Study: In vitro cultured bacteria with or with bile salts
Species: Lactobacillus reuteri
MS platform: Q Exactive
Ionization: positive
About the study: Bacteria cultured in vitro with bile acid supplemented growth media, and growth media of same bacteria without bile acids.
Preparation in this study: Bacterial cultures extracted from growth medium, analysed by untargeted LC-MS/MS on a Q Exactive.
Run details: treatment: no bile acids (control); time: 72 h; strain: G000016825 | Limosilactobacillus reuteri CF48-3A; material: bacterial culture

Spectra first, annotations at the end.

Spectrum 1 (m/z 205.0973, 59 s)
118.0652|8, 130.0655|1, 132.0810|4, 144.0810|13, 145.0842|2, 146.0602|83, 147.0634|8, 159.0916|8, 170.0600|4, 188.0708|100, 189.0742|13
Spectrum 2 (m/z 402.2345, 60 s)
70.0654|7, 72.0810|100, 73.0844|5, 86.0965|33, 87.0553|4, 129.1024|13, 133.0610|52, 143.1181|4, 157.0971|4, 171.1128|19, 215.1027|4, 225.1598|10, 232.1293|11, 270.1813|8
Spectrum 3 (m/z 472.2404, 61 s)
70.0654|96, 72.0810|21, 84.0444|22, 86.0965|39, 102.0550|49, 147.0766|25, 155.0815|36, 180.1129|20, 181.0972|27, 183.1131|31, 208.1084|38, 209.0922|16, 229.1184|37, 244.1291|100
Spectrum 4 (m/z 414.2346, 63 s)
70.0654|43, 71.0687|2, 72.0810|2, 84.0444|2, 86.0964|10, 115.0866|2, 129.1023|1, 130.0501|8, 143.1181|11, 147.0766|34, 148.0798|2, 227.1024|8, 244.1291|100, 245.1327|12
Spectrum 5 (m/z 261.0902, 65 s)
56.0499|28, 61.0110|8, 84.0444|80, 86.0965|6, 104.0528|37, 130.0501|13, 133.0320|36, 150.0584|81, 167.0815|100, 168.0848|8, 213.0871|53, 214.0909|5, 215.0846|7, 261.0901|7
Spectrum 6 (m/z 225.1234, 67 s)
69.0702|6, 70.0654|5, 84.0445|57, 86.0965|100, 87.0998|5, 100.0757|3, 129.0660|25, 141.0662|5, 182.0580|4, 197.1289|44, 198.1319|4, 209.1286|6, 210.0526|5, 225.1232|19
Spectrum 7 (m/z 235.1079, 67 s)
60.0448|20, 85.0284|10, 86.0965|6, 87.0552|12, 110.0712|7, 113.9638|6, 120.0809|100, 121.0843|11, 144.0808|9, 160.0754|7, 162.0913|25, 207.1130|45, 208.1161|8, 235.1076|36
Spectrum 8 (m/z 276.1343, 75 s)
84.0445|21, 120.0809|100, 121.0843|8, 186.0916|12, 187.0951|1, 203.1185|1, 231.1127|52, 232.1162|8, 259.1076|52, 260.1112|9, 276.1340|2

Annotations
1 (205.0973): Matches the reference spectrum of Tryptophan. Formula C11H12N2O2, ion [M+H]+, structure NC(Cc1c[nH]c2ccccc12)C(=O)O. Could also be O=C(O)CNCc1c[nH]c2ccccc12. Compound class: Organoheterocyclic compounds > Indoles and derivatives.
Assigned peaks: 118.0652 C8H8N+; 130.0655 C9H8N+; 132.0810 C9H10N+; 144.0810 C10H10N+; 146.0602 C9H8NO+; 159.0916 C10H11N2+; 170.0600 C11H8NO+; 188.0708 C11H10NO2+
2 (402.2345): Ion C17H32N5O6+, likely [M+H]+ of C17H31N5O6; structure open. Likely class: Polypeptides.
Assigned peaks: 70.0654 C4H8N+; 72.0810 C4H10N+; 86.0965 C5H12N+; 129.1024 C6H13N2O+; 133.0610 C4H9N2O3+; 143.1181 C7H15N2O+; 171.1128 C8H15N2O2+; 225.1598 C12H21N2O2+; 232.1293 C9H18N3O4+; 270.1813 C13H24N3O3+
Structure candidates for C17H31N5O6 [M+H]+, most likely first: CCC(C)C(N)C(=O)NCC(=O)NC(C(=O)NC(CC(N)=O)C(=O)O)C(C)C (in silico): 0.10; CC(C)CC(N)C(=O)NCC(=O)NC(C(=O)NC(CC(N)=O)C(=O)O)C(C)C (in silico): 0.06; not listed: 0.84
3 (472.2404): Ion C20H34N5O8+, likely [M+H]+ of C20H33N5O8; structure open.
Assigned peaks: 70.0654 C4H8N+; 72.0810 C4H10N+; 84.0444 C4H6NO+; 86.0965 C5H12N+; 102.0550 C4H8NO2+; 147.0766 C5H11N2O3+; 155.0815 C7H11N2O2+; 180.1129 C9H14N3O+; 181.0972 C9H13N2O2+; 183.1131 C9H15N2O2+; 208.1084 C10H14N3O2+; 209.0922 C10H13N2O3+; 229.1184 C10H17N2O4+; 244.1291 C10H18N3O4+
4 (414.2346): Ion C18H32N5O6+, likely [M+H]+ of C18H31N5O6; structure open. Likely class: Polypeptides.
Assigned peaks: 70.0654 C4H8N+; 86.0964 C5H12N+; 130.0501 C5H8NO3+; 143.1181 C7H15N2O+; 147.0766 C5H11N2O3+; 227.1024 C10H15N2O4+; 244.1291 C10H18N3O4+
Structure candidates for C18H31N5O6 [M+H]+, most likely first: CC(C)CC(NC(=O)CN)C(=O)N1CCCC1C(=O)NC(CCC(N)=O)C(=O)O (in silico): 0.06; CCC(C)C(NC(=O)CN)C(=O)N1CCCC1C(=O)NC(CCC(N)=O)C(=O)O (in silico): 0.05; not listed: 0.89
5 (261.0902): [M+H]+ of PyroGlu-Met (C10H16N2O4S); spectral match. CSCCC(NC(=O)C1CCC(=O)N1)C(=O)O. Class: Organic acids and derivatives / Carboxylic acids and derivatives.
Assigned peaks: 84.0444 C4H6NO+ (piece *C1CCC(=O)N1); 86.0965 C5H12N+; 104.0528 C4H10NS+; 130.0501 C5H8NO3+; 133.0320 C5H9O2S+ (piece *C(CCSC)C(=O)O); 150.0584 C5H12NO2S+ (piece *NC(CCSC)C(=O)O); 167.0815 C8H11N2O2+; 213.0871 C9H13N2O4+; 215.0846 C9H15N2O2S+; 261.0901 C10H17N2O4S+ precursor
6 (225.1234): Ion formula C11H17N2O3+; adduct and structure open.
Assigned peaks: 69.0702 C5H9+; 70.0654 C4H8N+; 84.0445 C4H6NO+; 86.0965 C5H12N+; 129.0660 C5H9N2O2+; 141.0662 C6H9N2O2+; 197.1289 C10H17N2O2+; 225.1232 C11H17N2O3+ precursor
7 (235.1079): Ion formula C12H15N2O3+; adduct and structure open. Likely class: Carboxylic acids and derivatives.
Assigned peaks: 60.0448 C2H6NO+; 85.0284 C4H5O2+; 87.0552 C3H7N2O+; 120.0809 C8H10N+; 144.0808 C10H10N+; 160.0754 C10H10NO+; 162.0913 C10H12NO+; 207.1130 C11H15N2O2+; 235.1076 C12H15N2O3+ precursor
8 (276.1343): Ion formula C14H18N3O3+; adduct and structure open. Likely class: Carboxylic acids and derivatives.
Assigned peaks: 84.0445 C4H6NO+; 120.0809 C8H10N+; 186.0916 C12H12NO+; 231.1127 C13H15N2O2+; 259.1076 C14H15N2O3+; 276.1340 C14H18N3O3+ precursor
